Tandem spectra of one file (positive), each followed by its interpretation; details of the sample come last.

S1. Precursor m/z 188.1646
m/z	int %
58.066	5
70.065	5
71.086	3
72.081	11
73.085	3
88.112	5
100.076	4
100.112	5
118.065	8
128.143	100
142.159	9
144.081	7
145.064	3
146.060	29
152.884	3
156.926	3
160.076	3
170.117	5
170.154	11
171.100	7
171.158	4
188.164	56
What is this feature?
Ion C10H22NO2+, likely [M+H]+ of C10H21NO2; structure open. Elutes at 2.1 min.
Peak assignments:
  188.164: precursor
  170.154: C10H20NO+ (H2O lost)
  142.159: C9H20N+ (CH2O2 lost)
  128.143: C8H18N+ (C2H4O2 lost)
  100.112: C6H14N+ (C4H8O2 lost)
  100.076: C5H10NO+ (C5H12O lost)
  88.112: C5H14N+ (C5H8O2 lost)
  72.081: C4H10N+ (C6H12O2 lost)
  70.065: C4H8N+ (C6H14O2 lost)
  58.066: C3H8N+ (C7H14O2 lost)

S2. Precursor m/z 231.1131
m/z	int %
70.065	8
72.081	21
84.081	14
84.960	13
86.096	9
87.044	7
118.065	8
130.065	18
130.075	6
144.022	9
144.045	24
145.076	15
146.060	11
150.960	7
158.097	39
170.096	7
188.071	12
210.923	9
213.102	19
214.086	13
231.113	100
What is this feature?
Tentative composition C13H15N2O2+. Elutes at 2.0 min.
Peak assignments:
  231.113: precursor
  214.086: C13H12NO2+ (NH3 lost)
  213.102: C13H13N2O+ (H2O lost)
  188.071: C11H10NO2+ (C2H5N lost)
  170.096: C12H12N+ (CH3NO2 lost)
  158.097: C11H12N+ (C2H3NO2 lost)
  146.060: C9H8NO+ (C4H7NO lost)
  145.076: C9H9N2+ (C4H6O2 lost)
  144.045: C9H6NO+ (C4H9NO lost)
  130.065: C9H8N+ (C4H7NO2 lost)
  118.065: C8H8N+ (C5H7NO2 lost)
  87.044: C4H7O2+ (C9H8N2 lost)
  84.081: C5H10N+ (C8H5NO2 lost)
  72.081: C4H10N+ (C9H5NO2 lost)
  70.065: C4H8N+ (C9H7NO2 lost)

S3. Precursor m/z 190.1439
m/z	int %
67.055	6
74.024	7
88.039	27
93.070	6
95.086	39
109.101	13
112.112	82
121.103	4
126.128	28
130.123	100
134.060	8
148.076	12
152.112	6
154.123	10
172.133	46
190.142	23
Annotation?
Ion C9H20NO3+, likely [M+H]+ of C9H19NO3; structure open. Likely class: Carboxylic acids and derivatives. Elutes at 2.0 min.
Peak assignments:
  190.142: precursor
  172.133: C9H18NO2+ (H2O lost)
  154.123: C9H16NO+ (2 H2O lost)
  130.123: C7H16NO+ (C2H4O2 lost)
  126.128: C8H16N+ (CH2O2 + H2O lost)
  112.112: C7H14N+ (C2H6O3 lost)
  109.101: C8H13+ (CH7NO3 lost)
  95.086: C7H11+ (C2H9NO3 lost)
  93.070: C7H9+ (C2H11NO3 lost)
  88.039: C3H6NO2+ (C6H14O lost)
  74.024: C2H4NO2+ (C7H16O lost)
  67.055: C5H7+ (C4H13NO3 lost)
Candidates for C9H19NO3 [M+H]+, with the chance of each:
  CCCCCC(O)C(N)CC(=O)O (in silico) (0.19)
  CCCCC(O)CC(N)CC(=O)O (in silico) (0.03)
  none of these (0.78)

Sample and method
Source given for the study: environmental samples
Mass spectrometer: Q Exactive
Sample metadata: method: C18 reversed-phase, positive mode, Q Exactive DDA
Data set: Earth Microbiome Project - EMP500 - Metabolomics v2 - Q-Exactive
